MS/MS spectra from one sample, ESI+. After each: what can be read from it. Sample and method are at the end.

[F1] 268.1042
1) [117.0549,4]
2) [120.0810,11] (C8H10N+ (C2H4N4O4 lost))
3) [132.0808,4]
4) [136.0618,39] (C5H6N5+ (C5H8O4 lost))
5) [144.0808,3]
6) [152.0567,100] (C5H6N5O+ (C5H8O3 lost))
7) [153.0408,5] (C5H5N4O2+ (C5H9NO2 lost))
8) [162.0913,6]
9) [166.0863,6]
10) [222.1124,12]
Best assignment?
Likely formula C10H13N5O4 ([M+H]+, ion C10H14N5O4+). Retention time: 261 s.

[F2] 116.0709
1) [70.0658,23] (C4H8N+ (CH2O2 lost))
2) [74.9382,8]
3) [75.0267,5]
4) [84.0449,100] (C4H6NO+ (CH4O lost))
5) [92.9486,7]
6) [93.0371,22]
7) [116.0709,18] (precursor)
What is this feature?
Composition C5H10NO2+; not identified further. May be an in-source fragment. Retention time: 249 s.

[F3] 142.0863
1) [72.0451,4] (C3H6NO+ (C4H6O lost))
2) [72.0814,37] (C4H10N+ (C3H2O2 lost))
3) [86.0606,5] (C4H8NO+ (C3H4O lost))
4) [96.0449,4] (C5H6NO+ (C2H6O lost))
5) [96.0812,5] (C6H10N+ (CH2O2 lost))
6) [100.0397,3] (C4H6NO2+ (C3H6 lost))
7) [100.0761,8] (C5H10NO+ (C2H2O lost))
8) [114.0916,7] (C6H12NO+ (CO lost))
9) [124.0759,17] (C7H10NO+ (H2O lost))
10) [142.0863,100] (precursor)
What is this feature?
Composition C7H12NO2+; not identified further. Retention time: 292 s.

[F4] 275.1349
1) [72.0451,21] (C3H6NO+)
2) [86.0970,14] (C5H12N+ (C5H7N3O5 lost))
3) [88.0399,12] (C3H6NO2+ (C7H13N3O3 lost))
4) [105.0662,29] (C3H9N2O2+ (C7H10N2O3 lost))
5) [114.0553,100] (C5H8NO2+ (C5H11N3O3 lost))
6) [141.0659,15] (C6H9N2O2+ (C4H10N2O3 lost))
7) [142.0500,12] (C6H8NO3+ (C4H11N3O2 lost))
8) [162.0875,15] (C5H12N3O3+ (C5H7NO2 lost))
9) [200.1029,13] (C8H14N3O3+ (C2H5NO2 lost))
10) [218.1135,15] (C8H16N3O4+ (C2H3NO lost))
Annotation?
Likely formula C10H18N4O5 ([M+H]+, ion C10H19N4O5+). Retention time: 268 s.

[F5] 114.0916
1) [72.0451,5] (C3H6NO+ (C3H6 lost))
2) [72.0815,100] (C4H10N+ (C2H2O lost))
3) [73.0475,2]
4) [86.0606,6] (C4H8NO+ (C2H4 lost))
5) [91.0579,8]
6) [114.0916,32] (precursor)
What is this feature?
Likely formula C6H11NO ([M+H]+, ion C6H12NO+). Retention time: 295 s.

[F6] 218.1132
1) [72.0452,26] (C3H6NO+ (C5H10N2O3 lost))
2) [88.0399,18] (C3H6NO2+ (C5H10N2O2 lost))
3) [105.0663,35] (C3H9N2O2+ (C5H7NO2 lost))
4) [114.0553,100] (C5H8NO2+ (C3H8N2O2 lost))
5) [141.0659,59] (C6H9N2O2+ (C2H7NO2 lost))
6) [142.0500,73] (C6H8NO3+ (C2H8N2O lost))
7) [194.9423,14]
8) [200.1045,24]
9) [201.0869,16] (C8H13N2O4+ (NH3 lost))
10) [218.1171,15]
What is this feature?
Likely formula C8H15N3O4 ([M+H]+, ion C8H16N3O4+). Retention time: 273 s.

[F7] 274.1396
1) [72.0451,21] (C3H6NO+)
2) [72.0814,52] (C4H10N+)
3) [84.0450,18] (C4H6NO+ (C7H14N2O4 lost))
4) [98.0605,50] (C5H8NO+ (C6H12N2O4 lost))
5) [114.0553,100] (C5H8NO2+ (C6H12N2O3 lost))
6) [115.0868,20] (C5H11N2O+ (C6H9NO4 lost))
7) [129.1023,74] (C6H13N2O+ (C5H7NO4 lost))
8) [144.0656,39] (C6H10NO3+ (C5H10N2O2 lost))
9) [157.0971,19] (C7H13N2O2+ (C4H7NO3 lost))
10) [161.0919,55] (C6H13N2O3+ (C5H7NO2 lost))
Identity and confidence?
Likely formula C11H19N3O5 ([M+H]+, ion C11H20N3O5+). Retention time: 317 s.
Candidates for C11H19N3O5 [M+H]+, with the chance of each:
- CNC(=O)CCC(NC(=O)CCNC(C)=O)C(=O)O (in silico), p=0.13
- CC(=O)NC(C)C(=O)NC(C)C(=O)NC(C)C(=O)O, p=0.12
- other, p=0.75

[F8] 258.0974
1) [70.0658,13] (C4H8N+ (C7H8O6 lost))
2) [96.0448,24] (C5H6NO+ (C6H10O5 lost))
3) [114.0554,11] (C5H8NO2+ (C6H8O4 lost))
4) [126.0553,10] (C6H8NO2+ (C5H8O4 lost))
5) [138.0550,100] (C7H8NO2+ (C4H8O4 lost))
6) [168.0655,13] (C8H10NO3+ (C3H6O3 lost))
7) [194.0811,14] (C10H12NO3+ (CH2O2 + H2O lost))
8) [222.0759,19] (C11H12NO4+ (2 H2O lost))
9) [227.0774,9]
10) [258.0962,59] (precursor)
What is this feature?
Composition C11H16NO6+; not identified further. Retention time: 283 s.
Candidates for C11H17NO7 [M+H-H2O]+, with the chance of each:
- C=CC(=O)N(C(C)=O)C1C(O)OC(CO)C(O)C1O, p=0.25
- CC(O)=NC1C2OCC(O2)C(O)C1OC(C)C(=O)O, p=0.03
- other, p=0.72

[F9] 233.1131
1) [70.0658,34] (C4H8N+ (C5H9NO5 lost))
2) [74.0607,46] (C3H8NO+ (C6H9NO4 lost))
3) [82.0657,30] (C5H8N+ (C4H9NO5 lost))
4) [86.0969,40] (C5H12N+ (C4H5NO5 lost))
5) [114.0553,70] (C5H8NO2+ (C4H9NO3 lost))
6) [120.0658,43] (C4H10NO3+ (C5H7NO2 lost))
7) [146.0811,100] (C6H12NO3+ (C3H5NO2 lost))
8) [186.9674,22]
9) [194.9403,38]
10) [212.9517,22]
What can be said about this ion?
Likely formula C9H16N2O5 ([M+H]+, ion C9H17N2O5+). Retention time: 286 s.

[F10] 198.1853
1) [72.0815,9] (C4H10N+ (C8H14O lost))
2) [83.0861,63] (C6H11+ (C6H13NO lost))
3) [86.0606,28] (C4H8NO+ (C8H16 lost))
4) [97.1017,21] (C7H13+ (C5H11NO lost))
5) [98.0604,10] (C5H8NO+ (C7H16 lost))
6) [156.0114,12]
7) [156.1747,97] (C10H22N+ (C2H2O lost))
8) [170.1174,10]
9) [174.9847,12]
10) [198.1853,100] (precursor)
What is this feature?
Likely formula C12H23NO ([M+H]+, ion C12H24NO+). Retention time: 264 s.

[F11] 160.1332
1) [71.0498,18] (C4H7O+ (C4H11NO lost))
2) [81.0704,67] (C6H9+ (C2H9NO2 lost))
3) [86.0606,56] (C4H8NO+ (C4H10O lost))
4) [114.0552,78]
5) [114.1279,24] (C7H16N+ (CH2O2 lost))
6) [118.0653,49]
7) [130.1227,100] (C7H16NO+ (CH2O lost))
8) [132.0808,18]
9) [142.1227,53] (C8H16NO+ (H2O lost))
10) [160.1330,77] (precursor)
Annotation?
Composition C8H18NO2+; not identified further. Retention time: 297 s.

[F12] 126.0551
1) [83.0690,10]
2) [84.0450,52] (C4H6NO+ (C2H2O lost))
3) [84.9603,31]
4) [96.0448,7] (C5H6NO+ (CH2O lost))
5) [98.0605,7] (C5H8NO+ (CO lost))
6) [102.9706,10]
7) [108.0447,18] (C6H6NO+ (H2O lost))
8) [111.0318,16] (C5H5NO2+•)
9) [120.9810,8]
10) [126.0551,100] (precursor)
Which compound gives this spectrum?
Likely formula C6H7NO2 ([M+H]+, ion C6H8NO2+). Retention time: 312 s.
Candidates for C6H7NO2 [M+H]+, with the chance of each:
- 1-(3-hydroxy-1H-pyrrol-2-yl)ethanone, CC(=O)c1[nH]ccc1O, p=0.04
- CC(=O)c1cc[nH]c1O (in silico), p=0.04
- 1-(5-hydroxy-1H-pyrrol-2-yl)ethanone, CC(=O)c1ccc(O)[nH]1, p=0.04
- other, p=0.88

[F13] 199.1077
1) [109.0764,14] (C6H9N2+ (C3H6O3 lost))
2) [121.0762,68] (C7H9N2+ (C2H6O3 lost))
3) [125.0711,15] (C6H9N2O+ (C3H6O2 lost))
4) [133.0762,16] (C8H9N2+ (CH6O3 lost))
5) [135.0917,52] (C8H11N2+ (CH2O2 + H2O lost))
6) [140.0706,18] (C7H10NO2+ (C2H5NO lost))
7) [145.0760,12] (C9H9N2+ (3 H2O lost))
8) [163.0866,100] (C9H11N2O+ (2 H2O lost))
9) [181.0971,63] (C9H13N2O2+ (H2O lost))
10) [199.1078,74] (precursor)
What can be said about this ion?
Likely formula C9H14N2O3 ([M+H]+, ion C9H15N2O3+). Class: Diazines. Retention time: 311 s.
Candidates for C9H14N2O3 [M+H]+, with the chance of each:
- 2-Methyl-3-(2',3',4'-trihydroxybutyl)pyrazine, Cc1nccnc1CC(O)C(O)CO, p=0.26
- 4-(6-methylpyrazin-2-yl)butane-1,2,3-triol, Cc1cncc(CC(O)C(O)CO)n1, p=0.22
- other, p=0.52

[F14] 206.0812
1) [94.0293,5] (C5H4NO+ (C6H8O2 lost))
2) [105.0706,3]
3) [109.0526,2]
4) [117.0575,3]
5) [122.0239,41] (C6H4NO2+ (C5H8O lost))
6) [132.0810,4] (C9H10N+ (C2H2O3 lost))
7) [146.0601,5] (C9H8NO+ (C2H4O2 lost))
8) [160.0757,21] (C10H10NO+ (CH2O2 lost))
9) [188.0706,100] (C11H10NO2+ (H2O lost))
10) [206.0811,74] (precursor)
What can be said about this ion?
Likely formula C11H11NO3 ([M+H]+, ion C11H12NO3+). Retention time: 275 s.
Candidates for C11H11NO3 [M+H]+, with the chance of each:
- C#CCCC(=O)Nc1c(O)cccc1O (in silico), p=0.14
- 3-[(4-hydroxyanilino)methylidene]oxolan-2-one, O=C1OCCC1=CNc1ccc(O)cc1, p=0.05
- other, p=0.81

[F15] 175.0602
1) [71.0134,12] (C3H3O2+ (C4H8O3 lost))
2) [75.0446,9] (C3H7O2+ (C4H4O3 lost))
3) [83.0133,24] (C4H3O2+ (C3H8O3 lost))
4) [87.0446,100] (C4H7O2+ (C3H4O3 lost))
5) [101.0239,6] (C4H5O3+ (C3H6O2 lost))
6) [101.0601,9] (C5H9O2+ (C2H2O3 lost))
7) [103.0394,18] (C4H7O3+ (C3H4O2 lost))
8) [115.0393,55] (C5H7O3+ (C2H4O2 lost))
9) [129.0549,5] (C6H9O3+ (CH2O2 lost))
10) [175.0605,25] (precursor)
Best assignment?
Composition C7H11O5+; not identified further. Retention time: 265 s.

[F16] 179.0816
1) [91.0549,5] (C7H7+ (C2H4N2O2 lost))
2) [119.0495,10] (C8H7O+ (CH4N2O lost))
3) [133.0763,10] (C8H9N2+ (CH2O2 lost))
4) [137.0598,44] (C8H9O2+ (CH2N2 lost))
5) [147.0440,5]
6) [151.0501,7] (C7H7N2O2+ (C2H4 lost))
7) [152.1071,5]
8) [161.0709,27] (C9H9N2O+ (H2O lost))
9) [161.1074,10]
10) [179.0816,100] (precursor)
Annotation?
Composition C9H11N2O2+; not identified further. Retention time: 282 s.

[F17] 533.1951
1) [138.0549,24] (C7H8NO2+)
2) [208.0580,10] (C8H11NNaO4+)
3) [226.0685,31] (C8H13NNaO5+)
4) [244.0790,22] (C8H15NNaO6+)
5) [330.1157,10] (C12H21NNaO8+)
6) [411.1369,14] (C16H24N2NaO9+ (C4H10O4 lost))
7) [429.1478,8] (C16H26N2NaO10+ (C4H8O3 lost))
8) [461.1740,20] (C17H30N2NaO11+ (C3H4O2 lost))
9) [501.1687,40] (C19H30N2NaO12+ (CH4O lost))
10) [533.1951,100] (precursor)
Identity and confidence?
Likely formula C20H34N2O13 ([M+Na]+, ion C20H34N2NaO13+). Class: Organooxygen compounds. Retention time: 252 s.
Candidates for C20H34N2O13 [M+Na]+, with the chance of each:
- COC1OC(CO)C(OC2OC(CO)C(O)C(O)C2NC(C)=O)C(OC(C)C(=O)O)C1NC(C)=O (in silico), p=0.18
- other, p=0.82

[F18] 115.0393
1) [70.0658,8]
2) [73.0291,6] (C3H5O2+ (C2H2O lost))
3) [83.0133,6] (C4H3O2+ (CH4O lost))
4) [87.0446,100] (C4H7O2+ (CO lost))
5) [88.9690,14]
6) [90.9481,5]
7) [97.0288,11] (C5H5O2+ (H2O lost))
8) [97.0651,4]
9) [106.9792,4]
10) [115.0392,63] (precursor)
What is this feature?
Composition C5H7O3+; not identified further. May be an in-source fragment. Retention time: 244 s.

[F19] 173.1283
1) [70.0658,3]
2) [72.0450,4] (C3H6NO+ (C5H11NO lost))
3) [72.0814,19] (C4H10N+ (C4H7NO2 lost))
4) [90.9037,4]
5) [113.1075,4] (C6H13N2+ (C2H4O2 lost))
6) [114.0916,100] (C6H12NO+ from *CCCCNC(C)=O)
7) [127.0752,3]
8) [131.1180,43] (C6H15N2O+ (C2H2O lost))
9) [149.9404,10]
10) [173.1278,9] (precursor)
Best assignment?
[M+H]+, C8H16N2O2, CC(=O)NCCCCNC(C)=O, N-(4-acetamidobutyl)acetamide [level 2]. Retention time: 307 s.

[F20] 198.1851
1) [71.0861,7] (C5H11+ (C7H13NO lost))
2) [72.0450,8] (C3H6NO+ (C9H18 lost))
3) [72.0814,6] (C4H10N+ (C8H14O lost))
4) [83.0861,73] (C6H11+ (C6H13NO lost))
5) [86.0606,29] (C4H8NO+ (C8H16 lost))
6) [97.1016,25] (C7H13+ (C5H11NO lost))
7) [110.0968,6] (C7H12N+ (C5H12O lost))
8) [114.0916,5] (C6H12NO+ (C6H12 lost))
9) [156.1748,100] (C10H22N+ (C2H2O lost))
10) [198.1853,98] (precursor)
What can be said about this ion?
Likely formula C12H23NO ([M+H]+, ion C12H24NO+). Retention time: 318 s.

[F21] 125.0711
1) [79.0185,7] (C5H3O+ (CH6N2 lost))
2) [79.0548,9]
3) [82.0657,100] (C5H8N+ (HNCO lost))
4) [83.0498,6] (C5H7O+ (CH2N2 lost))
5) [83.0609,17] (C4H7N2+ (C2H2O lost))
6) [84.0450,3]
7) [97.0288,9]
8) [97.0652,11]
9) [108.0448,9] (C6H6NO+ (NH3 lost))
10) [125.0712,17] (precursor)
Best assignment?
Composition C6H9N2O+; not identified further. Retention time: 307 s.

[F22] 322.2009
1) [86.0970,20] (C5H12N+)
2) [91.0546,15] (C7H7+)
3) [93.0703,8] (C7H9+)
4) [117.0700,13] (C9H9+)
5) [119.0857,56] (C9H11+)
6) [121.1014,12] (C9H13+)
7) [145.1012,48] (C11H13+ (C7H15NO4 lost))
8) [147.1170,7] (C11H15+ (C7H13NO4 lost))
9) [163.1118,79] (C11H15O+ (C7H13NO3 lost))
10) [191.1067,100] (C12H15O2+ (C6H13NO2 lost))
Identity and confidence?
[M+H]+ of CFA-L-isoleucine (C18H27NO4); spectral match. C(C)C(C)C(NC(=O)C1=CC(CC)CC2C(=O)CCC12)C(=O)O Could also be CCC1CC2C(=O)CCC2C(C(=O)N=C(C(=O)O)C(C)CC)C1. Retention time: 300 s.

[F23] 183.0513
1) [70.0407,3]
2) [98.0354,5] (C3H4N3O+ (C3H3NO2 lost))
3) [113.9639,5]
4) [123.0918,3]
5) [126.0300,29] (C4H4N3O2+ (C2H3NO lost))
6) [131.9740,3]
7) [152.0092,2]
8) [155.0563,38] (C5H7N4O2+ (CO lost))
9) [165.1022,4]
10) [183.0513,100] (precursor)
Best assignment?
Likely formula C6H6N4O3 ([M+H]+, ion C6H7N4O3+). Retention time: 281 s.
Candidates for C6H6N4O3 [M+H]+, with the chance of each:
- 1-methyluric acid, Cn1c(=O)[nH]c2[nH]c(=O)[nH]c2c1=O, p=0.44
- CN1C(=O)NC(=N)C(=NC=O)C1=O, p=0.10
- other, p=0.46

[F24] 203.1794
1) [81.0704,20] (C6H9+ (C9H14 lost))
2) [95.0860,36] (C7H11+ (C8H12 lost))
3) [105.0703,28] (C8H9+ (C7H14 lost))
4) [107.0858,19] (C8H11+ (C7H12 lost))
5) [109.1015,22] (C8H13+ (C7H10 lost))
6) [119.0857,30] (C9H11+ (C6H12 lost))
7) [133.1011,32] (C10H13+ (C5H10 lost))
8) [147.1167,54] (C11H15+ (C4H8 lost))
9) [161.1326,20] (C12H17+ (C3H6 lost))
10) [203.1794,100] (precursor)
What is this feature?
Level 4: C15H23+. Retention time: 305 s.

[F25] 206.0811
1) [94.0292,6] (C5H4NO+ (C6H8O2 lost))
2) [112.0396,3]
3) [117.0574,3]
4) [122.0238,49] (C6H4NO2+ (C5H8O lost))
5) [132.0810,4]
6) [146.0601,4]
7) [160.0756,21] (C10H10NO+ (CH2O2 lost))
8) [188.0706,100] (C11H10NO2+ (H2O lost))
9) [206.0811,77] (precursor)
Identity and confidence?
Likely formula C11H11NO3 ([M+H]+, ion C11H12NO3+). Retention time: 299 s.
Candidates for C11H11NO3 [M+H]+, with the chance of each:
- C#CCCC(=O)Nc1c(O)cccc1O (in silico), p=0.14
- 3-[(4-hydroxyanilino)methylidene]oxolan-2-one, O=C1OCCC1=CNc1ccc(O)cc1, p=0.05
- other, p=0.81

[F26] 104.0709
1) [74.0607,4] (C3H8NO+ (CH2O lost))
2) [76.9050,2]
3) [78.9978,2]
4) [86.0322,5]
5) [86.0606,39] (C4H8NO+ (H2O lost))
6) [87.0446,15] (C4H7O2+ (NH3 lost))
7) [87.1003,8]
8) [97.0081,13]
9) [104.0710,100] (precursor)
Annotation?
Composition C4H10NO2+; not identified further. May be an in-source fragment. Retention time: 298 s.

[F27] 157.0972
1) [70.0658,11] (C4H8N+ (C3H5NO2 lost))
2) [72.0815,100] (C4H10N+ (C3H3NO2 lost))
3) [83.0497,30] (C5H7O+ (C2H6N2O lost))
4) [84.0814,36] (C5H10N+ (C2H3NO2 lost))
5) [86.0969,8] (C5H12N+ (C2HNO2 lost))
6) [98.0605,12] (C5H8NO+ (C2H5NO lost))
7) [100.0761,30] (C5H10NO+ (C2H3NO lost))
8) [112.0760,31] (C6H10NO+ (CH3NO lost))
9) [129.1024,17] (C6H13N2O+ (CO lost))
10) [157.0972,81] (precursor)
Which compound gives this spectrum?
Likely formula C7H12N2O2 ([M+H]+, ion C7H13N2O2+). Retention time: 256 s.
Candidates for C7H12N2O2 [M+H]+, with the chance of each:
- CC(C)C1NC(=O)CNC1=O, p=0.10
- 3-propylpiperazine-2,5-dione, CCCC1NC(=O)CNC1=O, p=0.03
- other, p=0.87

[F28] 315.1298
1) [72.0451,10] (C3H6NO+)
2) [100.0398,7] (C4H6NO2+)
3) [101.0237,14] (C4H5O3+)
4) [126.0550,11] (C6H8NO2+ (C6H11N3O4 lost))
5) [127.0504,9] (C5H7N2O2+ (C7H12N2O4 lost))
6) [130.0499,9] (C5H8NO3+ (C7H11N3O3 lost))
7) [144.0767,10] (C5H10N3O2+ (C7H9NO4 lost))
8) [154.0498,80] (C7H8NO3+ (C5H11N3O3 lost))
9) [172.0603,100] (C7H10NO4+ (C5H9N3O2 lost))
10) [297.1193,19] (C12H17N4O5+ (H2O lost))
Best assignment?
Likely formula C12H18N4O6 ([M+H]+, ion C12H19N4O6+). Retention time: 293 s.

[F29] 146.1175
1) [84.0450,89] (C4H6NO+ (C3H10O lost))
2) [85.0483,20]
3) [86.0488,35]
4) [86.0970,100] (C5H12N+ (C2H4O2 lost))
5) [116.0709,2]
6) [118.0653,12]
7) [118.0751,4]
8) [118.9675,3]
9) [146.1175,4] (precursor)
Which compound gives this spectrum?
Composition C7H16NO2+; not identified further. Retention time: 262 s.

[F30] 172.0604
1) [82.0293,33] (C4H4NO+ (C3H6O3 lost))
2) [84.0450,23] (C4H6NO+ (C3H4O3 lost))
3) [98.0604,24] (C5H8NO+ (C2H2O3 lost))
4) [100.0397,27] (C4H6NO2+ (C3H4O2 lost))
5) [126.0551,100] (C6H8NO2+ (CH2O2 lost))
6) [128.0343,52] (C5H6NO3+ (C2H4O lost))
7) [148.9770,51]
8) [154.0499,29] (C7H8NO3+ (H2O lost))
9) [154.0863,24]
10) [172.0604,37] (precursor)
Which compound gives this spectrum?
Composition C7H10NO4+; not identified further. Possibly an in-source product of F28. Retention time: 290 s.

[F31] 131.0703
1) [71.0498,27] (C4H7O+ (C2H4O2 lost))
2) [71.9300,41]
3) [85.0654,27] (C5H9O+ (CH2O2 lost))
4) [89.9069,14]
5) [89.9403,17]
6) [95.0496,100] (C6H7O+ (2 H2O lost))
7) [107.9508,37]
8) [113.0600,64] (C6H9O2+ (H2O lost))
9) [125.9611,71]
10) [131.0699,19] (precursor)
Which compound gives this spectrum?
Likely formula C6H10O3 ([M+H]+, ion C6H11O3+). Retention time: 295 s.

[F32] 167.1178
1) [83.0610,25] (C4H7N2+ (C5H8O lost))
2) [84.0450,12] (C4H6NO+ (C5H9N lost))
3) [107.0858,11] (C8H11+ (CH4N2O lost))
4) [121.0842,8]
5) [125.0711,38] (C6H9N2O+ (C3H6 lost))
6) [125.1074,10] (C7H13N2+ (C2H2O lost))
7) [139.0864,6] (C7H11N2O+ (C2H4 lost))
8) [149.0596,7]
9) [149.1072,16] (C9H13N2+ (H2O lost))
10) [167.1179,100] (precursor)
Which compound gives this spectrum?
Likely formula C9H14N2O ([M+H]+, ion C9H15N2O+). Retention time: 284 s.

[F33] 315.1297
1) [72.0450,9] (C3H6NO+)
2) [100.0399,7] (C4H6NO2+)
3) [101.0238,15] (C4H5O3+)
4) [126.0551,11] (C6H8NO2+ (C6H11N3O4 lost))
5) [127.0502,8] (C5H7N2O2+ (C7H12N2O4 lost))
6) [130.0502,10] (C5H8NO3+ (C7H11N3O3 lost))
7) [144.0768,8] (C5H10N3O2+ (C7H9NO4 lost))
8) [154.0498,80] (C7H8NO3+ (C5H11N3O3 lost))
9) [172.0603,100] (C7H10NO4+ (C5H9N3O2 lost))
10) [297.1188,17] (C12H17N4O5+ (H2O lost))
What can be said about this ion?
Likely formula C12H18N4O6 ([M+H]+, ion C12H19N4O6+). Retention time: 317 s.

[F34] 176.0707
1) [86.0607,9]
2) [118.0653,9] (C8H8N+ (C2H2O2 lost))
3) [130.0653,100] (C9H8N+ (CH2O2 lost))
4) [131.0689,2]
5) [144.0447,4] (C9H6NO+ (CH4O lost))
6) [148.0756,8] (C9H10NO+ (CO lost))
7) [148.0869,3]
8) [158.0601,44] (C10H8NO+ (H2O lost))
9) [162.0550,3]
10) [176.0706,63] (precursor)
Identity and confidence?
Likely formula C10H9NO2 ([M+H]+, ion C10H10NO2+). Retention time: 313 s.

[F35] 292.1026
1) [103.0394,29] (C4H7O3+ (C7H11NO5 lost))
2) [113.0236,17] (C5H5O3+ (C6H13NO5 lost))
3) [142.0499,22] (C6H8NO3+ (C5H10O5 lost))
4) [144.0655,34] (C6H10NO3+ (C5H8O5 lost))
5) [157.0494,17] (C7H9O4+ (C4H9NO4 lost))
6) [160.0605,29] (C6H10NO4+ (C5H8O4 lost))
7) [186.0759,22] (C8H12NO4+ (C3H6O4 lost))
8) [204.0867,100] (C8H14NO5+ (C3H4O3 lost))
9) [274.0906,19]
10) [292.1021,18] (precursor)
What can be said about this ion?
Composition C11H18NO8+; not identified further. Retention time: 289 s.

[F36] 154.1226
1) [95.0496,16] (C6H7O+ (C3H9N lost))
2) [95.0859,42] (C7H11+ (C2H5NO lost))
3) [98.0604,25] (C5H8NO+ (C4H8 lost))
4) [109.1015,83] (C8H13+ (CH3NO lost))
5) [112.0396,14]
6) [126.0550,16]
7) [136.0757,21]
8) [137.0344,52]
9) [137.0961,31] (C9H13O+ (NH3 lost))
10) [154.1224,100] (precursor)
Which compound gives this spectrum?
Composition C9H16NO+; not identified further. Retention time: 306 s.

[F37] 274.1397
1) [72.0451,25] (C3H6NO+)
2) [84.0450,17] (C4H6NO+ (C7H14N2O4 lost))
3) [98.0605,48] (C5H8NO+ (C6H12N2O4 lost))
4) [101.0714,9] (C4H9N2O+ (C7H11NO4 lost))
5) [114.0552,100] (C5H8NO2+ (C6H12N2O3 lost))
6) [115.0869,24] (C5H11N2O+ (C6H9NO4 lost))
7) [131.0816,15] (C5H11N2O2+ (C6H9NO3 lost))
8) [143.0816,21] (C6H11N2O2+ (C5H9NO3 lost))
9) [144.0655,37] (C6H10NO3+ (C5H10N2O2 lost))
10) [161.0921,59] (C6H13N2O3+ (C5H7NO2 lost))
Identity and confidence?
Likely formula C11H19N3O5 ([M+H]+, ion C11H20N3O5+). Retention time: 282 s.
Candidates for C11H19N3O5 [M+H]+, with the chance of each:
- CNC(=O)CCC(NC(=O)CCNC(C)=O)C(=O)O (in silico), p=0.13
- CC(=O)NC(C)C(=O)NC(C)C(=O)NC(C)C(=O)O, p=0.12
- other, p=0.75

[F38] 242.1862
1) [84.0813,28] (C5H10N+ (C7H14N2O2 lost))
2) [85.0401,9] (C3H5N2O+ (C9H19NO lost))
3) [86.0970,32] (C5H12N+ (C7H12N2O2 lost))
4) [112.0760,11] (C6H10NO+ (C6H14N2O lost))
5) [113.1074,14] (C6H13N2+ (C6H11NO2 lost))
6) [129.1023,21] (C6H13N2O+ (C6H11NO lost))
7) [141.1022,27] (C7H13N2O+ (C5H11NO lost))
8) [197.1648,26] (C11H21N2O+ (CH3NO lost))
9) [225.1597,100] (C12H21N2O2+ (NH3 lost))
10) [242.1862,75] (precursor)
What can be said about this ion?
Likely formula C12H23N3O2 ([M+H]+, ion C12H24N3O2+). Retention time: 274 s.
Candidates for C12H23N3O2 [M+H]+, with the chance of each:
- 3-(4-aminobutyl)-6-(2-methylpropyl)piperazine-2,5-dione, CC(C)CC1NC(=O)C(CCCCN)NC1=O, p=0.40
- 3-(4-aminobutyl)-6-[(2S)-butan-2-yl]piperazine-2,5-dione, CCC(C)C1NC(=O)C(CCCCN)NC1=O (in silico), p=0.10
- other, p=0.50

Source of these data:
Mass spectrometer: Q Exactive
Medium: modified YMS agar
Extract: ethyl acetate
Run type: medium control
Dataset: Streptomyces scabiei 87.22 MYMm/YMSm/OBA positive and negative ionization mode
Tags: plant pathogen Streptomyces scabiei
